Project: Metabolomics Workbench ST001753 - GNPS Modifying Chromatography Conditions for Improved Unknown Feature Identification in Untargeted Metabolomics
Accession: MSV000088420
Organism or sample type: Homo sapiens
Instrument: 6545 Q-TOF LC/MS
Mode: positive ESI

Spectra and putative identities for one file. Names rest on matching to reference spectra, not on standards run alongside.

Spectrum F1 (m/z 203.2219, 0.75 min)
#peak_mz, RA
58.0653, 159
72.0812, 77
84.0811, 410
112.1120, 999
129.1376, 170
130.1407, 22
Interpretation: [M+H]+, C10H26N4, NCCCNCCCCNCCCN, Spermine [level 2].
Peaks:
  129.1376 C7H17N2+ (C3H10N2 lost)
  84.0811 C5H10N+ (C5H17N3 lost)
  72.0812 C4H10N+ (C6H17N3 lost)
  58.0653 C3H8N+ (C7H19N3 lost)

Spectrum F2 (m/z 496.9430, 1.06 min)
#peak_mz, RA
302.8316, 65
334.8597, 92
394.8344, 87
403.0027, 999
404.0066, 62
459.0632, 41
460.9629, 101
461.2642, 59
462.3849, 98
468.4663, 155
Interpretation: Not annotated.

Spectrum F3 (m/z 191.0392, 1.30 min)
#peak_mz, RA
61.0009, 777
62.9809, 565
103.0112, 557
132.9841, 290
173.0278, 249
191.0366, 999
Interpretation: No confident match or formula.

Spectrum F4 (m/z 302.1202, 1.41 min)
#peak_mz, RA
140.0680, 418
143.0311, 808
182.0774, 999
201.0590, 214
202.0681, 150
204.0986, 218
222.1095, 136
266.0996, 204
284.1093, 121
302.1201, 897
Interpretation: Ion C11H21NNaO7+, likely [M+Na]+ of C11H21NO7; structure open.
Peaks:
  302.1201 precursor
  284.1093 C11H19NNaO6+ (H2O lost)
  222.1095 C10H17NNaO3+ (CH4O4 lost)
  202.0681 C6H13NNaO5+ (C5H8O2 lost)
  182.0774 C7H13NNaO3+ (C4H8O4 lost)
  143.0311 C4H8NaO4+ (C7H13NO3 lost)
  140.0680 C5H11NNaO2+ (C6H10O5 lost)
Possible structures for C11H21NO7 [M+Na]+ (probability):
  CC(C)C(NC(C=O)C(O)C(O)C(O)CO)C(=O)O 0.13
  N-(1-deoxy-fructopyranos-1-yl)-valine betaine, CC(C)C(NCC1(O)OCC(O)C(O)C1O)C(=O)O 0.05
  other 0.82

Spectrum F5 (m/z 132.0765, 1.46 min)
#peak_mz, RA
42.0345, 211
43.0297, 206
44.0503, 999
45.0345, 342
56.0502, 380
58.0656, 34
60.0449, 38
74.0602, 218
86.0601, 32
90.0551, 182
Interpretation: Ion C4H10N3O2+, likely [M+H]+ of C4H9N3O2; structure open.
Peaks:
  90.0551 C3H8NO2+ (CH2N2 lost)
  74.0602 C3H8NO+ (CH2N2O lost)
  56.0502 C3H6N+ (CH4N2O2 lost)
  45.0345 C2H5O+ (C2H5N3O lost)
  44.0503 C2H6N+ (C2H4N2O2 lost)
  42.0345 C2H4N+ (C2H6N2O2 lost)

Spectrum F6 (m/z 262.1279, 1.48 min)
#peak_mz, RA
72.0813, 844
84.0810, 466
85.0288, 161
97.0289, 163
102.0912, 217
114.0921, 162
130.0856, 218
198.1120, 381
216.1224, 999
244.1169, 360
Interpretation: Ion formula C11H20NO6+; adduct and structure open.
Peaks:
  244.1169 C11H18NO5+ (H2O lost)
  216.1224 C10H18NO4+ (CH2O2 lost)
  198.1120 C10H16NO3+ (CH2O2 + H2O lost)
  130.0856 C6H12NO2+ (C5H8O4 lost)
  114.0921 C6H12NO+ (C5H8O5 lost)
  102.0912 C5H12NO+ (C6H8O5 lost)
  97.0289 C5H5O2+ (C6H15NO4 lost)
  85.0288 C4H5O2+ (C7H15NO4 lost)
  84.0810 C5H10N+ (C6H10O6 lost)
  72.0813 C4H10N+ (C7H10O6 lost)

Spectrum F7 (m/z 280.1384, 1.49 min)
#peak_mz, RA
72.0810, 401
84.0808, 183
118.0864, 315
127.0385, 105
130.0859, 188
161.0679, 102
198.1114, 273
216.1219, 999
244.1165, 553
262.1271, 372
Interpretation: Level 3: related to the [M+H]+ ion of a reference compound, CC(C)(C)C(N)C(=O)OCC(=O)C(O)C(O)C(O)CO, with -CH2 (-14.0157 Da). So [M+H]+ of C11H21NO7. Probably one CH2 fewer (demethylated form or lower homolog); the site is not known. The formula is firmer than the structure.
Peaks:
  262.1271 C11H20NO6+ (H2O lost)
  244.1165 C11H18NO5+ (2 H2O lost)
  216.1219 C10H18NO4+ (CH2O2 + H2O lost)
  198.1114 C10H16NO3+ (CH6O4 lost)
  130.0859 C6H12NO2+ (C5H10O5 lost)
  118.0864 C5H12NO2+ (C6H10O5 lost)
  84.0808 C5H10N+ (C6H12O7 lost)
  72.0810 C4H10N+

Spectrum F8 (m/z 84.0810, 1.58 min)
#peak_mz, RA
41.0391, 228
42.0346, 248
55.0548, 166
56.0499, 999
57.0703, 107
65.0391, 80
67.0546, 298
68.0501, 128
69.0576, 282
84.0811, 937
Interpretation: Ion formula C5H10N+; adduct and structure open.
Peaks:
  84.0811 precursor
  68.0501 C4H6N+ (CH4 lost)
  67.0546 C5H7+ (NH3 lost)
  57.0703 C4H9+ (HCN lost)
  56.0499 C3H6N+ (C2H4 lost)
  55.0548 C4H7+ (CH3N lost)
  42.0346 C2H4N+ (C3H6 lost)
  41.0391 C3H5+ (C2H5N lost)

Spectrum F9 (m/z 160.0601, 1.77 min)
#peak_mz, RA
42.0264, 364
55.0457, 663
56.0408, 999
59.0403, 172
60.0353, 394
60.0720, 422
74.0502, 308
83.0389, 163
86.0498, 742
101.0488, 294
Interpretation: Unassigned.

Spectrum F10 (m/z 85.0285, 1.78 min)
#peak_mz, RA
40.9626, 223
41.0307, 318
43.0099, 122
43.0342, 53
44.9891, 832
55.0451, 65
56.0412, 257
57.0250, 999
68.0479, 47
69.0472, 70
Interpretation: No confident match or formula.

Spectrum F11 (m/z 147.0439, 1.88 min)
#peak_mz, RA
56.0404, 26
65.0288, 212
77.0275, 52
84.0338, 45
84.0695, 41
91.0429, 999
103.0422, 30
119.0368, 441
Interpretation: Unknown.

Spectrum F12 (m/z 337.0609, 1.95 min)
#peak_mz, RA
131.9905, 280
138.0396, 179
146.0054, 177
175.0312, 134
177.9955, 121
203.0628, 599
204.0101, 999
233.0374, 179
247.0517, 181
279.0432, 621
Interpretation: Not annotated.

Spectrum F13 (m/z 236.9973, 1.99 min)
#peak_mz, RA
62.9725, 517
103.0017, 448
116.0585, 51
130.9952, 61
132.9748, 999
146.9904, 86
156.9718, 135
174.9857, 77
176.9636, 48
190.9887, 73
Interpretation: No annotation.

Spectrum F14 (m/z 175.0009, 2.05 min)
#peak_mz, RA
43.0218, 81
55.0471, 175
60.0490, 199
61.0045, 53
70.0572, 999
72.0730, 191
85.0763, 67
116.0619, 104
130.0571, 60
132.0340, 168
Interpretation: Unknown.

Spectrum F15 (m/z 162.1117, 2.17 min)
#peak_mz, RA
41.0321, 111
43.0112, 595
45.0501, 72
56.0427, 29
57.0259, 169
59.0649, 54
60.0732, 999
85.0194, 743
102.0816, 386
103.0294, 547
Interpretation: Not annotated.

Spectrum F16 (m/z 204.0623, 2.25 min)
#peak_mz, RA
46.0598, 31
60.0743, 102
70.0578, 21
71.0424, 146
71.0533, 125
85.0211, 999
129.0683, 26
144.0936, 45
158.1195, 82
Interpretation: No annotation.

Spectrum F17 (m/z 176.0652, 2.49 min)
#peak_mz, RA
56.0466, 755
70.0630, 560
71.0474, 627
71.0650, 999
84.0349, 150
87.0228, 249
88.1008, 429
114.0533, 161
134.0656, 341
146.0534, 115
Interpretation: No annotation.

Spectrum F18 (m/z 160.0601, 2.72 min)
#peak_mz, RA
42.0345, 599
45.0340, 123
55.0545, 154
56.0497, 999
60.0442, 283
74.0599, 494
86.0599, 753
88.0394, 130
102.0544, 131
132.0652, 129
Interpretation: Ion formula C6H10NO4+; adduct and structure open. Class: Carboxylic acids and derivatives.
Peaks:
  132.0652 C5H10NO3+ (CO lost)
  102.0544 C4H8NO2+ (C2H2O2 lost)
  88.0394 C3H6NO2+ (C3H4O2 lost)
  86.0599 C4H8NO+ (C2H2O3 lost)
  74.0599 C3H8NO+ (C3H2O3 lost)
  60.0442 C2H6NO+ (C4H4O3 lost)
  56.0497 C3H6N+ (C3H4O4 lost)
  55.0545 C4H7+ (C2H3NO4 lost)
  45.0340 C2H5O+ (C4H5NO3 lost)
  42.0345 C2H4N+ (C4H6O4 lost)

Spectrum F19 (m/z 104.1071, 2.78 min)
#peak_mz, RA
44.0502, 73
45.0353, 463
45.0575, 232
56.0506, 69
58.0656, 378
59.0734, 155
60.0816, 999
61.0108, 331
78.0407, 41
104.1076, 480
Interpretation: [M]+ of Choline (C5H14NO); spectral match. C[N+](C)(C)CCO.
Peaks:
  104.1076 precursor
  60.0816 C3H10N+ protonated trimethylamine
  58.0656 C3H8N+ dimethyliminium
  44.0502 C2H6N+ (C3H8O lost)

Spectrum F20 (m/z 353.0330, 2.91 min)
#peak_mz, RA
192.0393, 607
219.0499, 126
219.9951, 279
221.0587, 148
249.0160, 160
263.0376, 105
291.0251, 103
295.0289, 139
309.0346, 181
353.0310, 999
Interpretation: Not annotated.

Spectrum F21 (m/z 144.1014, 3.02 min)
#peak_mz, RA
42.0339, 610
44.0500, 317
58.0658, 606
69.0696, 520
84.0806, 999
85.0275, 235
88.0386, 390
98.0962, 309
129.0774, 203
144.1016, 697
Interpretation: Ion formula C7H14NO2+; adduct and structure open.
Peaks:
  144.1016 precursor
  98.0962 C6H12N+ (CH2O2 lost)
  88.0386 C3H6NO2+ (C4H8 lost)
  85.0275 C4H5O2+ (C3H9N lost)
  84.0806 C5H10N+ (C2H4O2 lost)
  69.0696 C5H9+ (C2H5NO2 lost)
  58.0658 C3H8N+ (C4H6O2 lost)
  44.0500 C2H6N+ (C5H8O2 lost)
  42.0339 C2H4N+ (C5H10O2 lost)

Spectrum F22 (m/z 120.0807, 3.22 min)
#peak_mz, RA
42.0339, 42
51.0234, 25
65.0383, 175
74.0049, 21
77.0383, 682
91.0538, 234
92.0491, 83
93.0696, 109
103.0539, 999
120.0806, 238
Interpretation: Ion formula C8H10N+; adduct and structure open.
Peaks:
  120.0806 precursor
  103.0539 C8H7+ (NH3 lost)
  93.0696 C7H9+ (HCN lost)
  92.0491 C6H6N+ (C2H4 lost)
  91.0538 C7H7+ (CH3N lost)
  77.0383 C6H5+ (C2H5N lost)
  65.0383 C5H5+ (C3H5N lost)
  42.0339 C2H4N+ (C6H6 lost)

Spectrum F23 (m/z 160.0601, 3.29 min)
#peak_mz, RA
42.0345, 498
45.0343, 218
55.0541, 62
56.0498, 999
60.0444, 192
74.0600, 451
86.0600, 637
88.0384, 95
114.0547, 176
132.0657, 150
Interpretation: Ion C6H10NO4+, likely [M+H]+ of C6H9NO4; structure open. Class: Carboxylic acids and derivatives.
Peaks:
  132.0657 C5H10NO3+ (CO lost)
  114.0547 C5H8NO2+ (CH2O2 lost)
  88.0384 C3H6NO2+ (C3H4O2 lost)
  86.0600 C4H8NO+ (C2H2O3 lost)
  74.0600 C3H8NO+ (C3H2O3 lost)
  60.0444 C2H6NO+ (C4H4O3 lost)
  56.0498 C3H6N+ (C3H4O4 lost)
  55.0541 C4H7+ (C2H3NO4 lost)
  45.0343 C2H5O+ (C4H5NO3 lost)
  42.0345 C2H4N+ (C4H6O4 lost)
Possible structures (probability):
  2-(2-oxomorpholin-4-yl)acetic acid, O=C(O)CN1CCOC(=O)C1 as [M+H]+ 0.32
  N-(2-hydroxyethyl)iminodiacetic acid, O=C(O)CN(CCO)CC(=O)O as [M+H-H2O]+ 0.23
  4-(2-hydroxyethyl)morpholine-2,5-dione, O=C1CN(CCO)C(=O)CO1 as [M+H]+ 0.07
  other 0.38

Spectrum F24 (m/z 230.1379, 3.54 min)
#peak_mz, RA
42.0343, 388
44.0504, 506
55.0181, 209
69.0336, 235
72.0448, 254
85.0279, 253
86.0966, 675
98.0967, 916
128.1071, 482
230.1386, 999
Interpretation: Ion formula C11H20NO4+; adduct and structure open.
Peaks:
  230.1386 precursor
  128.1071 C7H14NO+ (C4H6O3 lost)
  98.0967 C6H12N+ (C5H8O4 lost)
  86.0966 C5H12N+ (C6H8O4 lost)
  85.0279 C4H5O2+ (C7H15NO2 lost)
  72.0448 C3H6NO+ (C8H14O3 lost)
  69.0336 C4H5O+ (C7H15NO3 lost)
  55.0181 C3H3O+ (C8H17NO3 lost)
  44.0504 C2H6N+ (C9H14O4 lost)
  42.0343 C2H4N+ (C9H16O4 lost)

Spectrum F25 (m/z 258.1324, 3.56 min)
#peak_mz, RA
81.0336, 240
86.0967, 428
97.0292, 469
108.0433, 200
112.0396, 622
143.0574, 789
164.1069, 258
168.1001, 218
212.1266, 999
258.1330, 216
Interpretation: Ion formula C12H20NO5+; adduct and structure open. Class: Carboxylic acids and derivatives.
Peaks:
  258.1330 precursor
  212.1266 C11H18NO3+ (CH2O2 lost)
  164.1069 C10H14NO+ (C2H6O4 lost)
  112.0396 C5H6NO2+ (C7H14O3 lost)
  108.0433 C6H6NO+ (C6H14O4 lost)
  97.0292 C5H5O2+ (C7H15NO3 lost)
  86.0967 C5H12N+ (C7H8O5 lost)
  81.0336 C5H5O+ (C7H15NO4 lost)

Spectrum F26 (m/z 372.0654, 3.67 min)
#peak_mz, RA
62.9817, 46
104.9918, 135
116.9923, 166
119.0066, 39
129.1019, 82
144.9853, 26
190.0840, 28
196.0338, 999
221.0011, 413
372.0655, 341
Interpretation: Unknown.

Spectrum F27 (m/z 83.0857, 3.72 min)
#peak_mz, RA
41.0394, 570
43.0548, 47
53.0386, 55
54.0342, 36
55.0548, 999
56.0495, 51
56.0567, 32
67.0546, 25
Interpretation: Ion formula C6H11+; adduct and structure open.
Peaks:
  55.0548 C4H7+ (C2H4 lost)
  53.0386 C4H5+ (C2H6 lost)
  43.0548 C3H7+ (C3H4 lost)
  41.0394 C3H5+ (C3H6 lost)

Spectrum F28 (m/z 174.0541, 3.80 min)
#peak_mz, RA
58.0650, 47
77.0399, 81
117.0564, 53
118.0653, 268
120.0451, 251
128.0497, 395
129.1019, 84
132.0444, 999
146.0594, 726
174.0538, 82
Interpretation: Ion formula C10H8NO2+; adduct and structure open.
Peaks:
  174.0538 precursor
  146.0594 C9H8NO+ (CO lost)
  132.0444 C8H6NO+ (C2H2O lost)
  128.0497 C9H6N+ (CH2O2 lost)
  120.0451 C7H6NO+ (C3H2O lost)
  118.0653 C8H8N+ (C2O2 lost)

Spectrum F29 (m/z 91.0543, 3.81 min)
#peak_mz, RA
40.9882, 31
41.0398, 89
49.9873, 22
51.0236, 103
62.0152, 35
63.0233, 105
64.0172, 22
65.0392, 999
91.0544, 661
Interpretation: Ion formula C7H7+; adduct and structure open.
Peaks:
  91.0544 precursor
  65.0392 C5H5+ (C2H2 lost)
  63.0233 C5H3+ (C2H4 lost)
  51.0236 C4H3+ (C3H4 lost)

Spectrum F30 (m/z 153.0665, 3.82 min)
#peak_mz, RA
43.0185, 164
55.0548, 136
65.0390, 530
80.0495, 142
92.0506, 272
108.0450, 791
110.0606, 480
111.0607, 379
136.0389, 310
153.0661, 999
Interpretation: Formula C7H8N2O2, ion [M+H]+. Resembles N1-Methyl-2-pyridone-5-carboxamide (Cn1cc(C(=N)O)ccc1=O) but not peak for peak; possibly an isomer.
Peaks:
  153.0661 precursor
  136.0389 C7H6NO2+ (NH3 lost)
  110.0606 C6H8NO+ (HNCO lost)
  108.0450 C6H6NO+ (CH3NO lost)
  80.0495 C5H6N+ (C2H3NO2 lost)
  65.0390 C5H5+ (C2H4N2O2 lost)
  55.0548 C4H7+ (C3H2N2O2 lost)

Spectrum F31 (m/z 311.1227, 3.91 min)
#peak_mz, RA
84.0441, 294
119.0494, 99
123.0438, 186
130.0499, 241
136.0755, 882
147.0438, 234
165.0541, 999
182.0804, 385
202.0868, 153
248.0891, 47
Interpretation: Putatively Glutamyltyrosine (C14H18N2O6, [M+H]+): c1(CC(NC(=O)CCC(N)C(=O)O)C(=O)O)ccc(O)cc1.
Peaks:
  202.0868 C12H12NO2+ (C2H7NO4 lost)
  182.0804 C9H12NO3+ (C5H7NO3 lost)
  165.0541 C9H9O3+ (C5H10N2O3 lost)
  147.0438 C9H7O2+ (C5H12N2O4 lost)
  136.0755 C8H10NO+ tyrosine immonium
  130.0499 C5H8NO3+ (C9H11NO3 lost)
  123.0438 C7H7O2+ (C7H12N2O4 lost)
  119.0494 C8H7O+ (C6H12N2O5 lost)
  84.0441 C4H6NO+

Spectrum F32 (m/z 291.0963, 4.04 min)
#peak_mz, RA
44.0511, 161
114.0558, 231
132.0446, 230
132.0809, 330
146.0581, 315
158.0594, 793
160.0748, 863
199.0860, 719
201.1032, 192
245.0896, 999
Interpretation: Ion C14H15N2O5+, likely [M+H]+ of C14H14N2O5; structure open.
Peaks:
  245.0896 C13H13N2O3+ (CH2O2 lost)
  201.1032 C12H13N2O+ (C2H2O4 lost)
  199.0860 C12H11N2O+ (C2H4O4 lost)
  160.0748 C10H10NO+ (C4H5NO4 lost)
  158.0594 C10H8NO+ (C4H7NO4 lost)
  132.0809 C9H10N+ (C5H5NO5 lost)
  132.0446 C8H6NO+ (C6H9NO4 lost)
  114.0558 C5H8NO2+ (C9H7NO3 lost)

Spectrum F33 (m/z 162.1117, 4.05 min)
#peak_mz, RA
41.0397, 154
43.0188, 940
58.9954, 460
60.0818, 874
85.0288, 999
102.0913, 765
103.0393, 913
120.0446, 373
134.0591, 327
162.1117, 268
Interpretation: Ion formula C7H16NO3+; adduct and structure open. Class: Organonitrogen compounds.
Peaks:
  162.1117 precursor
  103.0393 C4H7O3+ (C3H9N lost)
  102.0913 C5H12NO+ (C2H4O2 lost)
  85.0288 C4H5O2+ (C3H11NO lost)
  60.0818 C3H10N+ (C4H6O3 lost)
  43.0188 C2H3O+ (C5H13NO2 lost)
  41.0397 C3H5+ (C4H11NO3 lost)

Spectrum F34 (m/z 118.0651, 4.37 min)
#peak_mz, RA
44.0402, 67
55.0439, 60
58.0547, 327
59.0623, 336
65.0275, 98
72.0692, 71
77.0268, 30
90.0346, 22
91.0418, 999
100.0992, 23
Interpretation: Ion formula C8H8N+; adduct and structure open.
Peaks:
  91.0418 C6H5N+•

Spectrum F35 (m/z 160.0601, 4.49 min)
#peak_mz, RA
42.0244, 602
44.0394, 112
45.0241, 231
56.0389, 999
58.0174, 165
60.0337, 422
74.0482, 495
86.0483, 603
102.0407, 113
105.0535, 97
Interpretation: Unassigned.

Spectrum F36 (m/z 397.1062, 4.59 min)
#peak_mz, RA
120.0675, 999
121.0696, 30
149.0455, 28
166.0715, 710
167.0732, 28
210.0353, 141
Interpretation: Not annotated.

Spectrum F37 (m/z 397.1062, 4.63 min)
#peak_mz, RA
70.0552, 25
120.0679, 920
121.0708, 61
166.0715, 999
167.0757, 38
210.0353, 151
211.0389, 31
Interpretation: Not annotated.

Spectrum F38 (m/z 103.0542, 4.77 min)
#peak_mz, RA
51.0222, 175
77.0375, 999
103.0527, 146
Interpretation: Ion formula C8H7+; adduct and structure open.
Peaks:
  77.0375 C6H5+ (C2H2 lost)
  51.0222 C4H3+ (C4H4 lost)
